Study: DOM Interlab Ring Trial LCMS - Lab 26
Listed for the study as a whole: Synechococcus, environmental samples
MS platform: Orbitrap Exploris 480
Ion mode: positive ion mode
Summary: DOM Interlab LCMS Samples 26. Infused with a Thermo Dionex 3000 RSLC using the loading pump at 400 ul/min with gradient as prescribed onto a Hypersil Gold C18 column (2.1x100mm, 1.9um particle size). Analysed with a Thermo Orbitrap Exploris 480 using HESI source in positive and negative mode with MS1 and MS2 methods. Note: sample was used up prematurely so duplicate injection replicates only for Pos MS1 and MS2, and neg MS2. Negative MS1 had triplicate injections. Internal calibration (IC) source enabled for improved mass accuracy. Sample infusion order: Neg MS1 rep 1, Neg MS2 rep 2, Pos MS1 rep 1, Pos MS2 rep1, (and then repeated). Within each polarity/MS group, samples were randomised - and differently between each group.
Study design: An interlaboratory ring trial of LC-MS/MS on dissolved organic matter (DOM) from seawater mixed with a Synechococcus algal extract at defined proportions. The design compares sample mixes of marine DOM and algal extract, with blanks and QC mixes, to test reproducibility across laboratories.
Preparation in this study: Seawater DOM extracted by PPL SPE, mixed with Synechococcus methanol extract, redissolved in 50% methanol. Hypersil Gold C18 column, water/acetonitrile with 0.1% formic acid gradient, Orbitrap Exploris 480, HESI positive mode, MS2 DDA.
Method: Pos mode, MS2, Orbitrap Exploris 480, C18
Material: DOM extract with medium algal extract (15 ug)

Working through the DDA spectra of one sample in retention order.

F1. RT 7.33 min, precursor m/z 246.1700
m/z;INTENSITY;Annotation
91.0543;1;
107.0854;2;
109.1012;3;
133.1012;20;C10H13+ (loss of C2H11NO4)
151.1118;14;C10H15O+ (loss of C2H9NO3)
161.0961;5;C11H13O+ (loss of CH11NO3)
169.1222;1;
179.1067;12;C11H15O2+ (loss of CH9NO2)
197.1172;9;C11H17O3+ (loss of CH7NO)
202.0777;7;
203.0820;1;
211.1328;6;C12H19O3+ (loss of H2O + NH3)
215.1278;100;C11H19O4+ (loss of CH5N)
229.1434;21;C12H21O4+ (loss of NH3)
Annotation: The ion is C12H24NO4+.

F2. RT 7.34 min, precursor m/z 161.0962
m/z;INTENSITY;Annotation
67.0542;2;C5H7+ (loss of C6H6O)
91.0542;8;C7H7+ (loss of C4H6O)
93.0699;1;C7H9+ (loss of C4H4O)
105.0335;1;C7H5O+ (loss of C4H8)
105.0699;11;C8H9+ (loss of C3H4O)
107.0491;2;C7H7O+ (loss of C4H6)
117.0699;6;C9H9+ (loss of C2H4O)
119.0855;12;C9H11+ (loss of C2H2O)
128.0621;2;C10H8+•
131.0856;1;C10H11+ (loss of CH2O)
133.0649;4;C9H9O+ (loss of C2H4)
133.1012;13;C10H13+ (loss of CO)
143.0856;12;C11H11+ (loss of H2O)
161.0962;100;C11H13O+ precursor
Annotation: The ion is C11H13O+.

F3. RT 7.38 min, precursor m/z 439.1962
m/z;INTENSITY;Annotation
133.1013;7;C10H13+
202.0777;100;
203.0842;18;
241.1221;7;C16H17O2+ (loss of C6H14O7)
269.1172;6;
287.1277;7;C17H19O4+ (loss of C5H12O5)
301.1429;7;C18H21O4+ (loss of C4H10O5)
319.1548;7;C18H23O5+ (loss of C4H8O4)
329.1391;8;C19H21O5+ (loss of C3H10O4)
361.1618;12;
389.1588;8;C21H25O7+ (loss of CH6O2)
407.1707;11;C21H27O8+ (loss of CH4O)
421.1861;9;C22H29O8+ (loss of H2O)
439.1946;67;C22H31O9+ precursor
Annotation: The ion is C22H31O9+. This ion alone may not settle the call.

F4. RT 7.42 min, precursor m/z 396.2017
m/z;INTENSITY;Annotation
95.0856;27;C7H11+
145.1013;15;C11H13+
155.1066;16;C9H15O2+
201.0911;19;C13H13O2+ (loss of C7H17NO5)
202.0777;100;
203.0826;17;
217.1220;16;C14H17O2+ (loss of C6H13NO5)
245.1173;14;C15H17O3+ (loss of C5H13NO4)
262.1436;36;C15H20NO3+ (loss of C5H10O4)
276.1594;53;C16H22NO3+ (loss of C4H8O4)
294.1695;26;C16H24NO4+ (loss of C4H6O3)
304.1524;13;
336.1805;89;C18H26NO5+ (loss of C2H4O2)
396.2043;28;C20H30NO7+ precursor
Annotation: The ion is C20H30NO7+. Likely class: Carboxylic acids and derivatives.

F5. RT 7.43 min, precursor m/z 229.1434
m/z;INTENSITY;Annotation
109.1011;32;C8H13+ (loss of C4H8O4)
133.1012;60;C10H13+ (loss of C2H8O4)
137.0962;28;C9H13O+ (loss of C3H8O3)
151.1118;60;C10H15O+ (loss of C2H6O3)
161.0961;23;C11H13O+ (loss of CH8O3)
169.1012;22;
179.1067;47;C11H15O2+ (loss of CH6O2)
183.1169;23;
197.1174;23;C11H17O3+ (loss of CH4O)
201.1275;23;
202.0777;93;
211.1332;22;C12H19O3+ (loss of H2O)
215.1277;100;C11H19O4+ (loss of CH2)
229.1419;42;C12H21O4+ precursor
Annotation: Ion C12H21O4+, likely [M+H]+ of C12H20O4; structure open.

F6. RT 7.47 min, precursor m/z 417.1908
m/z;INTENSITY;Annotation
202.0777;49;
203.0846;11;
311.1645;5;C20H23O3+ (loss of C3H6O4)
325.1441;7;C20H21O4+ (loss of C3H8O3)
339.1587;8;C21H23O4+ (loss of C2H6O3)
357.1328;7;C20H21O6+ (loss of C3H8O)
357.1681;10;
367.1536;5;C22H23O5+ (loss of CH6O2)
371.1855;8;C22H27O5+ (loss of CH2O2)
385.1656;10;C22H25O6+ (loss of CH4O)
399.1436;6;
399.1802;14;C23H27O6+ (loss of H2O)
399.2167;6;
417.1897;100;C23H29O7+ precursor
Annotation: The ion is C23H29O7+.

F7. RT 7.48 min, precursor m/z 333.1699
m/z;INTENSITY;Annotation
202.0777;60;
213.0908;12;C14H13O2+ (loss of C5H12O3)
213.1276;12;C15H17O+ (loss of C4H8O4)
241.1223;14;C16H17O2+ (loss of C3H8O3)
245.1536;15;C16H21O2+ (loss of C3H4O3)
255.1381;17;C17H19O2+ (loss of C2H6O3)
259.1328;12;C16H19O3+ (loss of C3H6O2)
273.1122;18;C16H17O4+ (loss of C3H8O)
273.1481;28;C17H21O3+ (loss of C2H4O2)
287.1638;16;C18H23O3+ (loss of CH2O2)
301.1078;12;
301.1431;22;C18H21O4+ (loss of CH4O)
315.1591;23;C19H23O4+ (loss of H2O)
333.1691;100;C19H25O5+ precursor
Annotation: The ion is C19H25O5+.

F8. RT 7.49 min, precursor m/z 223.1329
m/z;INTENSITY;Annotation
81.0699;7;C6H9+ (loss of C7H10O3)
85.0284;44;C4H5O2+ (loss of C9H14O)
95.0855;7;C7H11+ (loss of C6H8O3)
109.1011;12;C8H13+ (loss of C5H6O3)
121.1011;9;C9H13+ (loss of C4H6O3)
139.1118;15;C9H15O+ (loss of C4H4O2)
149.0233;8;
163.1117;14;C11H15O+ (loss of C2H4O2)
177.1275;6;C12H17O+ (loss of CH2O2)
191.0704;6;
191.1066;9;C12H15O2+ (loss of CH4O)
202.0777;14;
205.1222;10;C13H17O2+ (loss of H2O)
223.1329;100;C13H19O3+ precursor
Annotation: The ion is C13H19O3+.

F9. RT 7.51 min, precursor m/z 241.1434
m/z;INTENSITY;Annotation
121.1011;72;C9H13+ (loss of C4H8O4)
125.0961;31;C8H13O+ (loss of C5H8O3)
135.1169;76;C10H15+ (loss of C3H6O4)
145.1012;23;C11H13+ (loss of C2H8O4)
163.1117;53;C11H15O+ (loss of C2H6O3)
177.1274;23;C12H17O+ (loss of CH2O2 + H2O)
181.1223;36;C11H17O2+ (loss of C2H4O2)
191.1066;29;C12H15O2+ (loss of CH6O2)
202.0777;58;
205.1222;46;C13H17O2+ (loss of 2 H2O)
209.1172;26;C12H17O3+ (loss of CH4O)
223.1330;48;C13H19O3+ (loss of H2O)
227.1277;36;C12H19O4+ (loss of CH2)
241.1435;100;C13H21O4+ precursor
Annotation: Ion C13H21O4+, likely [M+H]+ of C13H20O4; structure open.

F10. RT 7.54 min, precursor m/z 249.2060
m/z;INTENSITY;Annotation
57.0335;2;
57.0698;13;C4H9+ (loss of C9H20O4)
59.0491;100;C3H7O+ (loss of C10H22O3)
115.1117;11;C7H15O+ (loss of C6H14O3)
117.0909;4;C6H13O2+ (loss of C7H16O2)
161.0960;2;
173.1535;5;C10H21O2+ (loss of C3H8O2)
175.0754;3;
175.1115;2;
189.0910;4;
189.1271;3;
202.0777;7;
217.0859;2;
231.1378;2;
Annotation: Ion C13H29O4+, likely [M+H]+ of C13H28O4; structure open. Likely class: Organooxygen compounds.
Candidates for C13H28O4 [M+H]+, with the chance of each: Tri(propylene glycol) butyl ether, CCCCOCC(C)OCC(C)OCC(C)O, p=0.11; 2-[2-(2-butoxypropoxy)propoxy]propan-1-ol, CCCCOC(C)COC(C)COC(C)CO, p=0.04; 3-[3-(3-butoxypropoxy)propoxy]propan-1-ol, CCCCOCCCOCCCOCCCO, p=0.03; not listed, p=0.82

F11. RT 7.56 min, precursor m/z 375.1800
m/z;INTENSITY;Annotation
202.0777;49;
203.0840;9;
241.1216;8;C16H17O2+ (loss of C5H10O4)
255.1383;8;C17H19O2+ (loss of C4H8O4)
269.1542;10;C18H21O2+ (loss of C3H6O4)
283.1326;10;C18H19O3+ (loss of C3H8O3)
297.1486;11;C19H21O3+ (loss of C2H6O3)
301.1429;8;C18H21O4+ (loss of C3H6O2)
315.1585;15;C19H23O4+ (loss of C2H4O2)
325.1427;7;C20H21O4+ (loss of CH6O2)
329.1747;9;C20H25O4+ (loss of CH2O2)
343.1534;11;C20H23O5+ (loss of CH4O)
357.1695;14;C21H25O5+ (loss of H2O)
375.1788;100;C21H27O6+ precursor
Annotation: The ion is C21H27O6+.

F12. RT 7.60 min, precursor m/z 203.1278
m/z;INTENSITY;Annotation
55.0542;6;C4H7+ (loss of C6H12O4)
69.0699;7;C5H9+ (loss of C5H10O4)
83.0856;66;C6H11+ (loss of C4H8O4)
93.0699;2;
111.0804;51;C7H11O+ (loss of C3H8O3)
121.0648;2;
125.0961;3;
129.0910;4;C7H13O2+ (loss of C3H6O2)
139.0754;24;C8H11O2+ (loss of C2H8O2)
143.1067;14;C8H15O2+ (loss of C2H4O2)
157.0860;26;C8H13O3+ (loss of C2H6O)
171.1015;4;C9H15O3+ (loss of CH4O)
189.1122;100;C9H17O4+ (loss of CH2)
203.1275;3;C10H19O4+ precursor
Annotation: Ion C10H19O4+, likely [M+H]+ of C10H18O4; structure open. Likely class: Fatty Acyls.
Candidates for C10H18O4 [M+H]+, with the chance of each: 8-ethoxy-8-oxooctanoic acid, CCOC(=O)CCCCCCC(=O)O, p=0.18; Dimethyl suberate, COC(=O)CCCCCCC(=O)OC, p=0.13; Sebacic acid, O=C(O)CCCCCCCCC(=O)O, p=0.09; COC(=O)CCCCCCCC(=O)O, p=0.08; not listed, p=0.52

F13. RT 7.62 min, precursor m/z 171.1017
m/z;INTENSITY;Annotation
55.0178;3;
55.0542;20;C4H7+ (loss of C5H8O3)
67.0542;2;
69.0699;19;C5H9+ (loss of C4H6O3)
83.0855;100;C6H11+ (loss of C3H4O3)
93.0698;6;C7H9+ (loss of C2H6O3)
95.0855;3;
97.0648;2;
111.0804;31;C7H11O+ (loss of C2H4O2)
121.0648;3;
125.0961;3;
139.0754;7;C8H11O2+ (loss of CH4O)
143.1067;2;
157.0859;8;C8H13O3+ (loss of CH2)
Annotation: The ion is C9H15O3+.

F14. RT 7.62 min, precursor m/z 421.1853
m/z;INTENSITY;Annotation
202.0777;51;
203.0836;9;
203.1279;6;C10H19O4+
283.1337;8;C18H19O3+ (loss of C4H10O5)
301.1436;6;C18H21O4+ (loss of C4H8O4)
311.1283;5;C19H19O4+ (loss of C3H10O4)
343.1533;10;C20H23O5+ (loss of C2H6O3)
343.1903;5;C21H27O4+ (loss of CH2O4)
347.1486;6;C19H23O6+ (loss of C3H6O2)
361.1612;10;
371.1496;7;C21H23O6+ (loss of CH6O2)
389.1592;10;C21H25O7+ (loss of CH4O)
403.1761;7;C22H27O7+ (loss of H2O)
421.1840;100;C22H29O8+ precursor
Annotation: Ion C22H29O8+, likely [M+H]+ of C22H28O8; structure open.

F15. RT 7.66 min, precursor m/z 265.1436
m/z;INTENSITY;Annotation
121.0648;23;C8H9O+ (loss of C7H12O3)
159.1170;9;C12H15+ (loss of C3H6O4)
163.1118;14;C11H15O+ (loss of C4H6O3)
187.1118;38;C13H15O+ (loss of C2H6O3)
191.1068;12;C12H15O2+ (loss of C3H6O2)
202.0777;36;
205.0861;12;C12H13O3+ (loss of C3H8O)
205.1223;32;C13H17O2+ (loss of C2H4O2)
219.1384;11;C14H19O2+ (loss of CH2O2)
233.0814;7;
233.1172;29;C14H17O3+ (loss of CH4O)
237.1485;9;C14H21O3+ (loss of CO)
247.1333;14;C15H19O3+ (loss of H2O)
265.1424;100;C15H21O4+ precursor
Annotation: The ion is C15H21O4+.

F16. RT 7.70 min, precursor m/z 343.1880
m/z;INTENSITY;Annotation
55.0542;24;C4H7+
57.0698;63;C4H9+
59.0491;10;C3H7O+
83.0855;36;C6H11+
98.9841;38;H4O4P+
101.0960;47;C6H13O+
124.9997;15;C2H6O4P+
143.0103;54;C2H8O5P+
187.0365;7;C4H12O6P+ (loss of C10H20O)
199.0728;19;C6H16O5P+ (loss of C8H16O2)
202.0777;24;
243.0990;100;C8H20O6P+ (loss of C6H12O)
283.1336;8;
343.1888;60;C14H32O7P+ precursor
Annotation: Ion C14H32O7P+, likely [M+H]+ of C14H31O7P; structure open. Likely class: Organic phosphoric acids and derivatives.
Candidates for C14H31O7P [M+H]+, with the chance of each: bis(2-butoxyethyl) 2-hydroxyethyl phosphate, CCCCOCCOP(=O)(OCCO)OCCOCCCC, p=0.30; CCCCOCCOCCOP(=O)(O)OCCOCCCC (in silico), p=0.11; not listed, p=0.59

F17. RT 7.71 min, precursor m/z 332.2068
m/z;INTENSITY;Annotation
111.0441;2;
135.0440;3;
167.0703;7;C9H11O3+ (loss of C7H19NO3)
191.1066;14;
202.0777;13;
203.0820;2;
205.1223;8;C13H17O2+ (loss of C3H13NO4)
209.1172;5;
223.1328;23;C13H19O3+ (loss of C3H11NO3)
233.1172;22;C14H17O3+ (loss of C2H13NO3)
251.1277;24;C14H19O4+ (loss of C2H11NO2)
265.1434;100;C15H21O4+ (loss of CH9NO2)
283.1539;12;C15H23O5+ (loss of CH7NO)
297.1696;14;C16H25O5+ (loss of H2O + NH3)
Annotation: Ion C16H30NO6+, likely [M+NH4]+ of C16H26O6; structure open.

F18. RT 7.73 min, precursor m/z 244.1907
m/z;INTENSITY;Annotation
81.0699;4;
83.0855;6;C6H11+ (loss of C7H15NO3)
93.0699;3;
149.1325;21;C11H17+ (loss of C2H9NO3)
159.1169;4;C12H15+ (loss of CH11NO3)
166.1591;13;C11H20N+ (loss of C2H6O3)
167.1431;13;C11H19O+ (loss of C2H7NO2)
177.1275;3;
184.1697;7;C11H22NO+ (loss of C2H4O2)
194.1257;6;
194.1540;4;C12H20NO+ (loss of CH6O2)
202.0777;3;
212.1646;100;C12H22NO2+ (loss of CH4O)
244.1909;4;C13H26NO3+ precursor
Annotation: Ion C13H26NO3+, likely [M+H]+ of C13H25NO3; structure open. Likely class: Fatty Acyls.

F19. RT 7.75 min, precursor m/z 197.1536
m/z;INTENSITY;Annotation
57.0335;100;C3H5O+ (loss of C9H16O)
81.0699;38;C6H9+ (loss of C6H12O2)
93.0698;23;C7H9+ (loss of C5H12O2)
95.0855;36;C7H11+ (loss of C5H10O2)
107.0854;40;C8H11+ (loss of C4H10O2)
109.1011;25;C8H13+ (loss of C4H8O2)
119.0854;30;C9H11+ (loss of C3H10O2)
121.1011;48;C9H13+ (loss of C3H8O2)
123.0804;24;C8H11O+ (loss of C4H10O)
123.1168;28;C9H15+ (loss of C3H6O2)
125.0961;46;C8H13O+ (loss of C4H8O)
137.0961;28;C9H13O+ (loss of C3H8O)
161.1325;35;C12H17+ (loss of 2 H2O)
197.1535;41;C12H21O2+ precursor
Annotation: The ion is C12H21O2+.

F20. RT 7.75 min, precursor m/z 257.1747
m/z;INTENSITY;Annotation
121.1011;11;C9H13+ (loss of C5H12O4)
125.0960;9;C8H13O+ (loss of C6H12O3)
147.1168;7;C11H15+ (loss of C3H10O4)
161.1326;14;C12H17+ (loss of C2H8O4)
183.1170;9;
197.0961;10;
197.1335;11;
197.1536;61;C12H21O2+ (loss of C2H4O2)
202.0777;46;
203.0831;9;
207.1382;7;C13H19O2+ (loss of CH6O2)
211.1116;8;
221.1535;14;C14H21O2+ (loss of 2 H2O)
225.1485;100;C13H21O3+ (loss of CH4O)
Annotation: Ion C14H25O4+, likely [M+H]+ of C14H24O4; structure open.

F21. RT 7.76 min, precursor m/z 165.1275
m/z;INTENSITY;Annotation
81.0699;6;C6H9+ (loss of C5H8O)
93.0698;4;C7H9+ (loss of C4H8O)
95.0855;6;C7H11+ (loss of C4H6O)
97.0647;4;C6H9O+ (loss of C5H8)
105.0699;7;C8H9+ (loss of C3H8O)
107.0855;5;C8H11+ (loss of C3H6O)
109.1012;5;C8H13+ (loss of C3H4O)
119.0855;7;C9H11+ (loss of C2H6O)
121.1012;8;C9H13+ (loss of C2H4O)
123.0805;8;C8H11O+ (loss of C3H6)
137.0961;6;C9H13O+ (loss of C2H4)
147.0804;4;
147.1168;16;C11H15+ (loss of H2O)
165.1274;100;C11H17O+ precursor
Annotation: The ion is C11H17O+.

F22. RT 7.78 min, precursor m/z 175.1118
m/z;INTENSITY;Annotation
81.0698;3;C6H9+ (loss of C6H6O)
91.0542;6;C7H7+ (loss of C5H8O)
105.0697;8;C8H9+ (loss of C4H6O)
119.0855;16;C9H11+ (loss of C3H4O)
129.0701;4;C10H9+ (loss of C2H6O)
131.0855;4;C10H11+ (loss of C2H4O)
133.0648;4;C9H9O+ (loss of C3H6)
133.1012;14;C10H13+ (loss of C2H2O)
147.0804;12;C10H11O+ (loss of C2H4)
147.1044;5;
147.1167;10;C11H15+ (loss of CO)
157.0651;3;
157.1012;7;C12H13+ (loss of H2O)
175.1117;100;C12H15O+ precursor
Annotation: The ion is C12H15O+.

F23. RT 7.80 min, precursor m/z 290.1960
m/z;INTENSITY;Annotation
85.0648;9;C5H9O+
111.0441;23;C6H7O2+ (loss of C8H21NO3)
121.1012;10;C9H13+ (loss of C5H15NO5)
125.0597;27;C7H9O2+ (loss of C7H19NO3)
135.1170;12;C10H15+ (loss of C4H13NO5)
145.1013;9;C11H13+ (loss of C3H15NO5)
163.1118;95;C11H15O+ (loss of C3H13NO4)
191.1068;22;C12H15O2+ (loss of C2H13NO3)
195.1380;85;C12H19O2+ (loss of C2H9NO3)
202.0777;13;
209.1173;63;C12H17O3+ (loss of C2H11NO2)
223.1329;10;C13H19O3+ (loss of CH9NO2)
241.1435;100;C13H21O4+ (loss of CH7NO)
273.1697;18;C14H25O5+ (loss of NH3)
Annotation: The ion is C14H28NO5+.

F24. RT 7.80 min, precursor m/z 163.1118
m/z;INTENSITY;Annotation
67.0542;8;C5H7+ (loss of C6H8O)
79.0542;11;C6H7+ (loss of C5H8O)
85.0648;3;C5H9O+ (loss of C6H6)
93.0698;7;C7H9+ (loss of C4H6O)
97.0648;4;C6H9O+ (loss of C5H6)
105.0334;3;C7H5O+ (loss of C4H10)
107.0855;7;C8H11+ (loss of C3H4O)
117.0698;3;C9H9+ (loss of C2H6O)
119.0855;7;C9H11+ (loss of C2H4O)
121.1011;6;C9H13+ (loss of C2H2O)
135.0805;4;C9H11O+ (loss of C2H4)
135.1168;19;C10H15+ (loss of CO)
145.1012;13;C11H13+ (loss of H2O)
163.1117;100;C11H15O+ precursor
Annotation: The ion is C11H15O+.

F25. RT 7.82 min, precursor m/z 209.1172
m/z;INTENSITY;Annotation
95.0491;16;C6H7O+ (loss of C6H10O2)
107.0855;8;C8H11+ (loss of C4H6O3)
111.0441;91;C6H7O2+ (loss of C6H10O)
121.1012;11;C9H13+ (loss of C3H4O3)
125.0597;100;C7H9O2+ (loss of C5H8O)
135.0804;8;C9H11O+ (loss of C3H6O2)
135.1169;13;C10H15+ (loss of C2H2O3)
149.0961;14;C10H13O+ (loss of C2H4O2)
151.1117;15;C10H15O+ (loss of C2H2O2)
163.1118;27;C11H15O+ (loss of CH2O2)
191.1067;11;C12H15O2+ (loss of H2O)
191.1431;9;
202.0777;15;
209.1177;71;C12H17O3+ precursor
Annotation: The ion is C12H17O3+.

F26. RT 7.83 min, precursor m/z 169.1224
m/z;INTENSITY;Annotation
43.0178;35;C2H3O+ (loss of C8H14O)
55.0542;11;C4H7+ (loss of C6H10O2)
59.0491;13;C3H7O+ (loss of C7H10O)
67.0542;23;C5H7+ (loss of C5H10O2)
71.0491;19;C4H7O+ (loss of C6H10O)
81.0699;82;C6H9+ (loss of C4H8O2)
83.0855;38;C6H11+ (loss of C4H6O2)
93.0699;25;C7H9+ (loss of C3H8O2)
109.0648;12;C7H9O+ (loss of C3H8O)
109.1011;11;C8H13+ (loss of C2H4O2)
111.0804;11;C7H11O+ (loss of C3H6O)
123.1168;100;C9H15+ (loss of CH2O2)
133.1012;28;C10H13+ (loss of 2 H2O)
169.1223;22;C10H17O2+ precursor
Annotation: The ion is C10H17O2+.

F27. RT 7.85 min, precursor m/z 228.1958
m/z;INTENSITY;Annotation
67.0542;21;C5H7+ (loss of C8H19NO2)
69.0699;23;C5H9+ (loss of C8H17NO2)
81.0699;37;C6H9+ (loss of C7H17NO2)
83.0855;53;C6H11+ (loss of C7H15NO2)
95.0855;97;C7H11+ (loss of C6H15NO2)
97.1012;37;C7H13+ (loss of C6H13NO2)
109.1012;73;C8H13+ (loss of C5H13NO2)
133.1012;18;C10H13+ (loss of C3H13NO2)
154.0944;44;
175.1481;100;C13H19+ (loss of 2 H2O + NH3)
193.1587;69;C13H21O+ (loss of H2O + NH3)
202.0777;52;
211.1692;27;C13H23O2+ (loss of NH3)
228.1957;51;C13H26NO2+ precursor
Annotation: The ion is C13H26NO2+. Likely class: Fatty Acyls.

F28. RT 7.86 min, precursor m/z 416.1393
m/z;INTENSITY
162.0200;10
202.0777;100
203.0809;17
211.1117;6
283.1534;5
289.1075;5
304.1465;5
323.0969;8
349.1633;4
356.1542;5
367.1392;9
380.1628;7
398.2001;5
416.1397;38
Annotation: Unknown.

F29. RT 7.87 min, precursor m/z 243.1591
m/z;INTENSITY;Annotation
105.0699;9;C8H9+ (loss of C5H14O4)
147.1169;53;C11H15+ (loss of C2H8O4)
165.1275;26;C11H17O+ (loss of C2H6O3)
175.1118;14;C12H15O+ (loss of CH8O3)
183.1169;11;
183.1382;7;C11H19O2+ (loss of C2H4O2)
193.1224;100;C12H17O2+ (loss of CH6O2)
197.1328;7;
202.0777;30;
211.1328;11;C12H19O3+ (loss of CH4O)
225.1484;8;C13H21O3+ (loss of H2O)
226.2167;7;
229.1434;65;C12H21O4+ (loss of CH2)
243.1590;10;C13H23O4+ precursor
Annotation: Ion C13H23O4+, likely [M+H]+ of C13H22O4; structure open.

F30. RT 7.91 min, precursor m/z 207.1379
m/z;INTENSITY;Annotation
95.0491;63;C6H7O+ (loss of C7H12O)
109.0647;7;C7H9O+ (loss of C6H10O)
119.0855;10;C9H11+ (loss of C4H8O2)
133.1012;11;C10H13+ (loss of C3H6O2)
147.0804;11;C10H11O+ (loss of C3H8O)
147.1168;16;C11H15+ (loss of C2H4O2)
151.1117;8;C10H15O+ (loss of C3H4O)
161.1325;9;C12H17+ (loss of CH2O2)
165.0910;10;C10H13O2+ (loss of C3H6)
179.1066;17;C11H15O2+ (loss of C2H4)
183.1015;15;
189.1274;14;C13H17O+ (loss of H2O)
202.0777;12;
207.1378;100;C13H19O2+ precursor
Annotation: The ion is C13H19O2+.

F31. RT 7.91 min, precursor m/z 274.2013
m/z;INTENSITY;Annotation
95.0491;3;
111.0438;2;
125.0960;2;
151.1119;4;
161.1323;3;
179.1434;3;
189.1272;2;
197.1536;27;C12H21O2+ (loss of C2H7NO2)
202.0777;12;
203.0835;2;
207.1380;20;C13H19O2+ (loss of CH9NO2)
225.1485;100;C13H21O3+ (loss of CH7NO)
239.1640;5;C14H23O3+ (loss of H2O + NH3)
257.1747;3;
Annotation: Ion C14H28NO4+, likely [M+NH4]+ of C14H24O4; structure open.

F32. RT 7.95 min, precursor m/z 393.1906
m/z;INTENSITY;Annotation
202.0777;90;
203.0827;16;
255.1383;12;C17H19O2+ (loss of C4H10O5)
269.1546;10;
283.1326;11;C18H19O3+ (loss of C3H10O4)
287.1286;10;C17H19O4+ (loss of C4H10O3)
301.1436;13;C18H21O4+ (loss of C3H8O3)
315.1593;14;C19H23O4+ (loss of C2H6O3)
319.1545;10;C18H23O5+ (loss of C3H6O2)
333.1683;13;
343.1543;13;C20H23O5+ (loss of CH6O2)
361.1648;21;C20H25O6+ (loss of CH4O)
375.1802;14;C21H27O6+ (loss of H2O)
393.1894;100;C21H29O7+ precursor
Annotation: The ion is C21H29O7+.

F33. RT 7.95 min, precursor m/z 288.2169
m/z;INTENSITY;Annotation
81.0699;9;C6H9+
95.0855;15;C7H11+ (loss of C8H19NO4)
97.0648;12;C6H9O+ (loss of C9H21NO3)
109.1011;12;C8H13+ (loss of C7H17NO4)
111.0804;13;C7H11O+ (loss of C8H19NO3)
135.1168;19;C10H15+ (loss of C5H15NO4)
175.1482;100;C13H19+ (loss of C2H11NO4)
177.1636;11;C13H21+ (loss of C2H9NO4)
193.1587;43;C13H21O+ (loss of C2H9NO3)
202.0777;70;
203.0844;9;
221.1537;20;C14H21O2+ (loss of CH9NO2)
239.1642;94;C14H23O3+ (loss of CH7NO)
271.1912;12;C15H27O4+ (loss of NH3)
Annotation: Ion C15H30NO4+, likely [M+NH4]+ of C15H26O4; structure open.
